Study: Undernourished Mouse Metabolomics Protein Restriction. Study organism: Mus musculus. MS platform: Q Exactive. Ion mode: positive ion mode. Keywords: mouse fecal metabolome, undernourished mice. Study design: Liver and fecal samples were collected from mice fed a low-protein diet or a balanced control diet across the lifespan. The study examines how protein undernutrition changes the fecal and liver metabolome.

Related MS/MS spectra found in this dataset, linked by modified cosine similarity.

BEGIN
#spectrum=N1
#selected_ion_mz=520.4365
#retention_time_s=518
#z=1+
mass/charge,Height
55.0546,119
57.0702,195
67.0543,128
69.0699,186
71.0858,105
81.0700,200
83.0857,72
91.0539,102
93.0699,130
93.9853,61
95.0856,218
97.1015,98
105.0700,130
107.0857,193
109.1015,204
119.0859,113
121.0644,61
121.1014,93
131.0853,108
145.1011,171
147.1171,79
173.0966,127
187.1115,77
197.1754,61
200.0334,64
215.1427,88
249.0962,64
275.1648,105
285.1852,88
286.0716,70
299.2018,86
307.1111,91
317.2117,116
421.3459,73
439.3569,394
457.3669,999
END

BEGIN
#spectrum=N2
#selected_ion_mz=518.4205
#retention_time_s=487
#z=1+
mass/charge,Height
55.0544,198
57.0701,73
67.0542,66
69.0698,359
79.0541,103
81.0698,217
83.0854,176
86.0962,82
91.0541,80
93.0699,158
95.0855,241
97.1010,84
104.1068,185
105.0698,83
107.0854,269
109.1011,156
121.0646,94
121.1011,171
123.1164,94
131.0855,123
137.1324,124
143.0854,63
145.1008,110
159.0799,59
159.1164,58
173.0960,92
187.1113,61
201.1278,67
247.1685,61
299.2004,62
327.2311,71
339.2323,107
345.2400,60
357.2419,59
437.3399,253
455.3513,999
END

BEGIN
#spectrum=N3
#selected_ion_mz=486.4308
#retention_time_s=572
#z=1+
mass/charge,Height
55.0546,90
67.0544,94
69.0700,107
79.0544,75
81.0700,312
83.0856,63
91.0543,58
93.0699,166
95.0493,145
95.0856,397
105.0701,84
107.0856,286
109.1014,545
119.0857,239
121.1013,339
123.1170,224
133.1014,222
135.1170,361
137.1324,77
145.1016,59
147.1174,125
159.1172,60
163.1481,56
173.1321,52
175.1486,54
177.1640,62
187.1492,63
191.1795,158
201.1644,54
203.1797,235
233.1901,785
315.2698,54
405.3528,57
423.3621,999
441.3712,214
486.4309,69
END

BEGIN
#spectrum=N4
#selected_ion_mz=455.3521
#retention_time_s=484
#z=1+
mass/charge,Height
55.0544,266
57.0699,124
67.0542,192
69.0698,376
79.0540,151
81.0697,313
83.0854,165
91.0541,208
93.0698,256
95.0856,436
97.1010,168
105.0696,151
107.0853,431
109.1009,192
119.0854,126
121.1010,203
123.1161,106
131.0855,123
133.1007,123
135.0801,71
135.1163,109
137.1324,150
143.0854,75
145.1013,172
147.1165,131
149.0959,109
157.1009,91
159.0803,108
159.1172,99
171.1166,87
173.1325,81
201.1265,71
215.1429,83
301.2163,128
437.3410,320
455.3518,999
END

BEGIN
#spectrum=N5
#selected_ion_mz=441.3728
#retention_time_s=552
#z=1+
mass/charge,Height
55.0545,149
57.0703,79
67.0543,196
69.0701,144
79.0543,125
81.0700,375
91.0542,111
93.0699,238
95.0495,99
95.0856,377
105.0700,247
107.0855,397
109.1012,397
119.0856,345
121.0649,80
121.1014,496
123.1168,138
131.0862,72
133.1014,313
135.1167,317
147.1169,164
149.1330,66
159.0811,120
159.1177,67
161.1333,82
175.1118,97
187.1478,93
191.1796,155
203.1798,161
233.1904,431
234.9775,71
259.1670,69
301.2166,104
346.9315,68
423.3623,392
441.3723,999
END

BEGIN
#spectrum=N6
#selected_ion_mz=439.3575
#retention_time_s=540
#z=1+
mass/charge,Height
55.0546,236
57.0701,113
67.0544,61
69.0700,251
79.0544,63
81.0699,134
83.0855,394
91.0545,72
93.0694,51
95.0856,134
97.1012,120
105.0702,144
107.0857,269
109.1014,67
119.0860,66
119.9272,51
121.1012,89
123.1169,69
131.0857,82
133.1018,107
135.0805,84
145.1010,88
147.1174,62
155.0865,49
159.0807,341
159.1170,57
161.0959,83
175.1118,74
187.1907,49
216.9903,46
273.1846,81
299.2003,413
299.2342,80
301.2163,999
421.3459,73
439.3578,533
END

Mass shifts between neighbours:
N4 - N5: 13.9793 (+O -H2)
N4 - N6: 15.9946 (+O)
N2 - N4: 63.0684 (+C2H9NO)
N3 - N5: 45.0580 (+C2H7N)
N1 - N2: 2.0160 (+H2)

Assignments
N4: Formula C30H46O3, ion [M+H]+. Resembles 3-Hydroxy-11-ursen-28,13-olide (CC1CCC23CCC4(C)C5(C)CCC6C(C)(C)C(O)CCC6(C)C5C=CC4(OC2=O)C3C1C) but not peak for peak; possibly an isomer. Alternative with the same formula: CC(=CCCC(C)C1CCC2(C)C3=CCC4C(C)(C)C(=O)CCC4(C)C3CCC12C)C(=O)O. Possibly an in-source product of N2.
N5: The ion is C30H49O2+.
N6: The ion is C30H47O2+.
N2: Best ion formula, uncertain: C32H56NO4+.
N3: The ion is C32H56NO2+.
N1: Likely formula C32H54O4 ([M+NH4]+, ion C32H58NO4+).
